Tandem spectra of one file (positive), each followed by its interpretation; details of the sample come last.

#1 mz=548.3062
107.085=100% "C8H11+"
95.085=33% "C7H11+"
81.070=31% "C6H9+"
93.070=29% "C7H9+"
119.086=28% "C9H11+"
79.054=24% "C6H7+"
121.101=24% "C9H13+"
105.070=12% "C8H9+"
133.101=10% "C10H13+"
167.106=10% "C10H15O2+"
91.054=8% "C7H7+"
123.009=6%
252.172=6%
109.101=6% "C8H13+"
105.140=6%
221.171=5%
Interpretation: Level 4: C26H46NO11+. Elutes at 174 s.

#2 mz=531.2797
107.086=100% "C8H11+"
167.107=91% "C10H15O2+"
81.070=43% "C6H9+"
125.096=42% "C8H13O+"
95.086=42% "C7H11+"
121.101=30% "C9H13+"
139.112=23% "C9H15O+"
287.200=21% "C19H27O2+"
109.101=19% "C8H13+"
269.189=18% "C19H25O+"
315.195=17%
271.169=14% "C18H23O2+"
93.070=13% "C7H9+"
243.174=13% "C17H23O+"
119.086=12% "C9H11+"
227.179=12% "C17H23+"
153.091=10% "C9H13O2+"
79.054=10% "C6H7+"
Interpretation: Ion formula probably C26H43O11+. Elutes at 175 s.

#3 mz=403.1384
167.070=100% "C9H11O3+"
201.054=15% "C12H9O3+"
340.094=15% "C19H16O6+•"
263.070=13%
295.096=10% "C18H15O4+"
358.102=9%
219.065=9% "C12H11O4+"
203.070=8% "C12H11O3+"
323.091=8% "C19H15O5+ (C2H8O3 lost)"
337.106=7% "C20H17O5+ (CH6O3 lost)"
313.106=7% "C18H17O5+ (C3H6O3 lost)"
235.075=6% "C16H11O2+"
207.063=6%
173.059=6% "C11H9O2+"
175.075=5% "C11H11O2+"
216.003=5%
231.064=4% "C13H11O4+"
107.049=4% "C7H7O+"
Interpretation: Ion formula C21H23O8+; adduct and structure open. Elutes at 210 s.
Structure candidates for C21H22O8 [M+H]+, most likely first: 0.20 COc1cc(C2Oc3c(OC)cc(C=CC(=O)O)cc3C2CO)cc(OC)c1O | 0.80 other

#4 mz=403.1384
167.070=100% "C9H11O3+"
235.076=12% "C16H11O2+"
263.070=11%
173.059=10% "C11H9O2+"
201.055=8% "C12H9O3+"
107.049=7% "C7H7O+"
280.073=7%
207.065=6% "C11H11O4+"
145.065=6% "C10H9O+"
203.070=6% "C12H11O3+"
281.080=5% "C17H13O4+"
340.093=3%
231.063=3%
123.044=3%
252.079=3%
308.068=3%
207.083=3%
313.108=3%
Interpretation: Ion formula C21H23O8+; adduct and structure open. Elutes at 211 s.
Structure candidates for C21H22O8 [M+H]+, most likely first: 0.19 COc1cc(C2Oc3c(OC)cc(C=CC(=O)O)cc3C2CO)cc(OC)c1O | 0.81 other

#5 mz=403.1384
167.070=100% "C9H11O3+"
340.095=11% "C19H16O6+•"
201.054=10% "C12H9O3+"
219.064=10%
295.096=8% "C18H15O4+"
323.091=8% "C19H15O5+ (C2H8O3 lost)"
358.104=8%
263.070=8%
175.075=6% "C11H11O2+"
341.103=6% "C19H17O6+ (C2H6O2 lost)"
207.064=6% "C11H11O4+"
313.105=6%
267.101=5% "C17H15O3+"
203.070=5% "C12H11O3+"
337.106=5% "C20H17O5+ (CH6O3 lost)"
235.075=5% "C16H11O2+"
173.060=5% "C11H9O2+"
215.991=5%
Interpretation: Ion formula C21H23O8+; adduct and structure open. Elutes at 212 s.
Structure candidates for C21H22O8 [M+H]+, most likely first: 0.20 COc1cc(C2Oc3c(OC)cc(C=CC(=O)O)cc3C2CO)cc(OC)c1O | 0.80 other

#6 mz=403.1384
167.070=100% "C9H11O3+"
201.055=15% "C12H9O3+"
263.070=15%
340.094=12% "C19H16O6+•"
216.012=11%
323.091=10% "C19H15O5+ (C2H8O3 lost)"
358.104=10%
313.107=8% "C18H17O5+ (C3H6O3 lost)"
219.065=5% "C12H11O4+"
203.070=5% "C12H11O3+"
207.064=5%
295.097=5% "C18H15O4+"
235.075=4% "C16H11O2+"
231.065=4%
173.061=4%
175.076=3%
153.055=3%
240.836=3%
Interpretation: Ion formula C21H23O8+; adduct and structure open. Elutes at 212 s.
Structure candidates for C21H22O8 [M+H]+, most likely first: 0.19 COc1cc(C2Oc3c(OC)cc(C=CC(=O)O)cc3C2CO)cc(OC)c1O | 0.81 other

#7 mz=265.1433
219.138=100% "C14H19O2+ (CH2O2 lost)"
105.070=43% "C8H9+"
173.133=30% "C13H17+ (C2H4O4 lost)"
247.132=16% "C15H19O3+ (H2O lost)"
119.085=6% "C9H11+"
221.159=5%
149.059=5% "C9H9O2+"
51.062=4%
71.084=4%
Interpretation: Ion formula C15H21O4+; adduct and structure open. Elutes at 303 s.

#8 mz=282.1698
219.138=100% "C14H19O2+ (CH5NO2 lost)"
247.132=46% "C15H19O3+ (H2O + NH3 lost)"
105.070=36% "C8H9+"
173.132=21% "C13H17+"
265.121=18%
175.148=8% "C13H19+"
149.059=5% "C9H9O2+"
96.969=5%
215.107=4% "C14H15O2+ (CH9NO2 lost)"
221.160=4%
185.099=4%
Interpretation: Ion C15H24NO4+, likely [M+NH4]+ of C15H20O4; structure open. Elutes at 304 s.

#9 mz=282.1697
219.138=100% "C14H19O2+ (CH5NO2 lost)"
265.123=41%
247.132=40%
105.070=31% "C8H9+"
173.133=21% "C13H17+"
250.098=12%
221.164=8%
265.151=7%
Interpretation: Ion C15H24NO4+, likely [M+NH4]+ of C15H20O4; structure open. Elutes at 306 s.

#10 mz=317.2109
93.070=100% "C7H9+"
121.101=79% "C9H13+"
81.070=31% "C6H9+"
107.085=28% "C8H11+"
149.096=22% "C10H13O+"
91.055=12% "C7H7+"
159.117=12% "C12H15+"
121.065=11% "C8H9O+"
157.101=10% "C12H13+"
135.080=10% "C9H11O+"
123.117=9% "C9H15+"
187.112=9% "C13H15O+"
159.080=8% "C11H11O+"
133.101=8% "C10H13+"
171.117=8% "C13H15+"
143.085=8% "C11H11+"
131.086=8% "C10H11+"
105.070=8% "C8H9+"
Interpretation: Ion formula C20H29O3+; adduct and structure open. Elutes at 313 s.
Structure candidates for C20H28O3 [M+H]+, most likely first: 0.10 hydroxyretinoate, CC(C=CC1=C(C)C(O)CCC1(C)C)=CC=CC(C)=CC(=O)O | 0.10 CC=CCC1=C(C)C(C2(C(=O)O)C(C=C(C)C)C2(C)C)CC1=O | 0.06 Cinerin i, CC=CCC1=C(C)C(OC(=O)C2C(C=C(C)C)C2(C)C)CC1=O | 0.06 C=CC1(C)CC2CCC3C(C)(C(=O)O)CCCC3(C)C2=CC1=O | 0.04 CC(C=CC1=C(C)C(=O)C(O)CC1(C)C)=CC=CC(C)=CCO | 0.64 other

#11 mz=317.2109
93.070=100% "C7H9+"
105.070=49% "C8H9+"
91.055=45% "C7H7+"
107.086=34% "C8H11+"
121.101=31% "C9H13+"
79.054=31% "C6H7+"
81.070=24% "C6H9+"
95.049=12% "C6H7O+"
67.054=10% "C5H7+"
119.085=10% "C9H11+"
55.054=10% "C4H7+"
173.096=9%
143.086=9% "C11H11+"
145.101=9% "C11H13+"
121.065=9% "C8H9O+"
157.101=9% "C12H13+"
135.081=9% "C9H11O+"
129.070=7% "C10H9+"
Interpretation: [M+H]+ of C20H28O3. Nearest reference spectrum 7-ethenyl-1,4a,7-trimethyl-6-oxo-2,3,4,8,8a,9,10,10a-octahydrophenanthrene-1-carboxylic acid, C=CC1(C)CC2CCC3C(C)(C(=O)O)CCCC3(C)C2=CC1=O; the fit is partial, so an isomer is as likely. Alternative with the same formula: 9-hydroxy-1,4a-dimethyl-7-propan-2-yl-2,3,4,9,10,10a-hexahydrophenanthrene-1-carboxylic acid (CC(C)c1ccc2c(c1)C(O)CC1C(C)(C(=O)O)CCCC21C). Compound class: Prenol lipids. Elutes at 313 s.

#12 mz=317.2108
93.070=100% "C7H9+"
121.101=84% "C9H13+"
149.096=31% "C10H13O+"
159.117=24% "C12H15+"
81.070=21% "C6H9+"
299.200=20% "C20H27O2+ (H2O lost)"
107.085=20% "C8H11+"
317.211=17% "precursor"
281.190=10% "C20H25O+ (2 H2O lost)"
145.101=10% "C11H13+"
151.112=9% "C10H15O+"
135.080=9% "C9H11O+"
119.086=9% "C9H11+"
150.103=8%
225.127=8%
133.101=8% "C10H13+"
215.145=8%
109.101=7% "C8H13+"
Interpretation: Ion formula C20H29O3+; adduct and structure open. Elutes at 313 s.
Structure candidates for C20H28O3 [M+H]+, most likely first: 0.10 hydroxyretinoate, CC(C=CC1=C(C)C(O)CCC1(C)C)=CC=CC(C)=CC(=O)O | 0.10 CC=CCC1=C(C)C(C2(C(=O)O)C(C=C(C)C)C2(C)C)CC1=O | 0.06 Cinerin i, CC=CCC1=C(C)C(OC(=O)C2C(C=C(C)C)C2(C)C)CC1=O | 0.06 C=CC1(C)CC2CCC3C(C)(C(=O)O)CCCC3(C)C2=CC1=O | 0.04 CC(C=CC1=C(C)C(=O)C(O)CC1(C)C)=CC=CC(C)=CCO | 0.64 other

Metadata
Preparation in this study: LC-accurate mass MS/MS in positive ESI mode with a PFP column; mixtures of compound standards.
Material: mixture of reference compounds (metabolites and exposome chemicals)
Method: positive ESI, PFP column
Run type: standard
Dataset: 2022 CASMI Contest - Raw Data
Keywords: CASMI Metabolomics
